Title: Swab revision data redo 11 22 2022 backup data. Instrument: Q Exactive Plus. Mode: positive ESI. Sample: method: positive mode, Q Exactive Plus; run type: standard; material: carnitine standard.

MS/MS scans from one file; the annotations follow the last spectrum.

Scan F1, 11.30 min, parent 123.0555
VERY STRONG, above 50% of base peak | 123.0555 [precursor]
STRONG, 20-50% | 82.0531
MEDIUM, 5-20% | 96.0449 [C5H6NO+ (loss of HCN)]; 80.0501 [C5H6N+ (loss of HNCO)]
WEAK, below 5% | 106.0366; 106.0291 [C6H4NO+ (loss of NH3)]; 96.0642; 96.0564; 95.0609 [C5H7N2+ (loss of CO)]; 95.0496; 81.0703; 81.0453 [C4H5N2+ (loss of C2H2O)]; 78.0344 [C5H4N+ (loss of CH3NO)]; 70.0659; 68.0502; 54.0346 [C3H4N+ (loss of C3H3NO)]; 53.0394
Scan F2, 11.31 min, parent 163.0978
VERY STRONG, above 50% of base peak | 163.0978 [precursor]; 122.0715 [C6H8N3+ (loss of C2H3N)]
STRONG, 20-50% | 136.0870 [C7H10N3+ (loss of HCN)]; 81.0453 [C4H5N2+ (loss of C4H6N2)]; 54.0346 [C3H4N+]
MEDIUM, 5-20% | 140.0819; 123.0793 [C6H9N3+•]; 97.0764 [C5H9N2+ (loss of C3H2N2)]; 95.0608 [C5H7N2+ (loss of C3H4N2)]; 82.0531
WEAK, below 5% | 146.0706; 121.0761; 120.0560; 106.0373; 105.0452; 105.0339; 79.0296; 68.0501
Scan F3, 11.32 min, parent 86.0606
VERY STRONG, above 50% of base peak | 86.0606 [precursor]
MEDIUM, 5-20% | 71.0735; 69.0706; 69.0341 [C4H5O+ (loss of NH3)]; 58.0659 [C3H8N+ (loss of CO)]
WEAK, below 5% | 72.9215; 71.0611; 69.0579; 69.0534; 68.0501 [C4H6N+ (loss of H2O)]; 55.0186 [C3H3O+ (loss of CH5N)]
Scan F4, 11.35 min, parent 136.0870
VERY STRONG, above 50% of base peak | 136.0869 [precursor]
STRONG, 20-50% | 109.0763 [C6H9N2+ (loss of HCN)]; 96.0687
MEDIUM, 5-20% | 105.0337; 95.0608 [C5H7N2+ (loss of C2H3N)]; 92.0499 [C6H6N+ (loss of CH4N2)]; 91.0547; 68.0501 [C4H6N+ (loss of C3H4N2)]; 54.0346 [C3H4N+ (loss of C4H6N2)]
WEAK, below 5% | 119.0605 [C7H7N2+ (loss of NH3)]; 108.0563 [C5H6N3+ (loss of C2H4)]; 108.0446; 107.0609 [C6H7N2+ (loss of CH3N)]; 81.0453 [C4H5N2+ (loss of C3H5N)]; 80.0501 [C5H6N+ (loss of C2H4N2)]; 66.8901; 58.0294
Scan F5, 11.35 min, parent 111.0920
VERY STRONG, above 50% of base peak | 111.0920 [precursor]
STRONG, 20-50% | 70.0658 [C4H8N+ (loss of C2H3N)]
WEAK, below 5% | 97.0099; 96.0685; 94.0655 [C6H8N+ (loss of NH3)]; 94.0292; 88.0045; 84.0813 [C5H10N+ (loss of HCN)]; 83.0608 [C4H7N2+ (loss of C2H4)]; 82.0657; 70.0294; 69.0455; 68.0501 [C4H6N+ (loss of C2H5N)]; 56.0502 [C3H6N+ (loss of C3H5N)]
Scan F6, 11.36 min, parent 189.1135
VERY STRONG, above 50% of base peak | 189.1137 [precursor]; 148.0868 [C8H10N3+ (loss of C2H3N)]; 107.0607 [C6H7N2+ (loss of C4H6N2)]
STRONG, 20-50% | 66.0345 [C4H4N+]
MEDIUM, 5-20% | 172.0867 [C10H10N3+ (loss of NH3)]; 162.1024 [C9H12N3+ (loss of HCN)]; 147.0663 [C7H7N4+ (loss of C3H6)]; 147.0558; 120.0550 [C6H6N3+ (loss of C4H7N)]; 81.0448 [C4H5N2+]
WEAK, below 5% | 96.9397
Scan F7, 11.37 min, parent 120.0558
VERY STRONG, above 50% of base peak | 120.0558 [precursor]
STRONG, 20-50% | 93.0451 [C5H5N2+ (loss of HCN)]
MEDIUM, 5-20% | 113.9639; 80.0373 [C4H4N2+•]; 79.0296 [C4H3N2+ (loss of C2H3N)]; 52.0189 [C3H2N+ (loss of C3H4N2)]
WEAK, below 5% | 92.0496
Scan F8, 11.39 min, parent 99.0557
VERY STRONG, above 50% of base peak | 99.0557 [precursor]
MEDIUM, 5-20% | 72.0450 [C3H6NO+ (loss of HCN)]; 58.0295 [C2H4NO+ (loss of C2H3N)]
WEAK, below 5% | 85.8679; 82.0657; 82.0486; 81.0454 [C4H5N2+ (loss of H2O)]; 71.0609 [C3H7N2+ (loss of CO)]; 58.0658; 57.0454 [C2H5N2+ (loss of C2H2O)]; 56.0502 [C3H6N+ (loss of HNCO)]; 54.0346 [C3H4N+ (loss of CH3NO)]
Scan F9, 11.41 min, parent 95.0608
VERY STRONG, above 50% of base peak | 95.0608 [precursor]; 54.0346 [C3H4N+ (loss of C2H3N)]
MEDIUM, 5-20% | 68.0501 [C4H6N+ (loss of HCN)]
WEAK, below 5% | 78.0344; 67.0550; 67.0297; 66.0344; 55.0424
Scan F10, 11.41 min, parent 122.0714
VERY STRONG, above 50% of base peak | 122.0715 [precursor]
MEDIUM, 5-20% | 105.0339; 95.0608 [C5H7N2+ (loss of HCN)]; 81.0453 [C4H5N2+ (loss of C2H3N)]; 68.0501 [C4H6N+ (loss of C2H2N2)]; 54.0346 [C3H4N+ (loss of C3H4N2)]
WEAK, below 5% | 105.0446 [C6H5N2+ (loss of NH3)]; 96.0449; 82.0531; 82.0486; 80.0501; 79.0548
Scan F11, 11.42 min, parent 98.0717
VERY STRONG, above 50% of base peak | 98.0717 [precursor]; 81.0453 [C4H5N2+ (loss of NH3)]
STRONG, 20-50% | 57.0455 [C2H5N2+ (loss of C2H3N)]
MEDIUM, 5-20% | 54.0346 [C3H4N+ (loss of CH4N2)]
WEAK, below 5% | 83.0735; 71.0690; 71.0610 [C3H7N2+ (loss of HCN)]; 70.0658; 56.0502; 56.0378
Scan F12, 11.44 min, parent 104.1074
VERY STRONG, above 50% of base peak | 104.1074 [precursor]; 58.0659 [C3H8N+ (loss of C2H6O)]
MEDIUM, 5-20% | 60.0815 [C3H10N+ (loss of C2H4O)]
WEAK, below 5% | 85.9758; 63.0110; 61.0402

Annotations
F1 (123.0555): The ion is C6H7N2O+.
F2 (163.0978): The ion is C8H11N4+. Estimated probability 1.00.
F3 (86.0606): Likely formula C4H7NO ([M+H]+, ion C4H8NO+).
F4 (136.0870): The ion is C7H10N3+.
F5 (111.0920): The ion is C6H11N2+.
F6 (189.1135): The ion is C10H13N4+.
F7 (120.0558): Likely formula C6H5N3 ([M+H]+, ion C6H6N3+). Estimated probability 0.93.
Candidates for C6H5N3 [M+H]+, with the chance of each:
2-methylpyrimidine-4-carbonitrile, Cc1nccc(C#N)n1, p=15%
propane-1,2,3-tricarbonitrile, N#CCC(C#N)CC#N, p=5%
2-methylpyrimidine-5-carbonitrile, Cc1ncc(C#N)cn1, p=4%
none of these, p=76%
F8 (99.0557): The ion is C4H7N2O+. Estimated probability 1.00.
F9 (95.0608): The ion is C5H7N2+.
F10 (122.0714): The ion is C6H8N3+.
F11 (98.0717): The ion is C4H8N3+. Estimated probability 1.00.
F12 (104.1074): The ion is C5H14NO+.
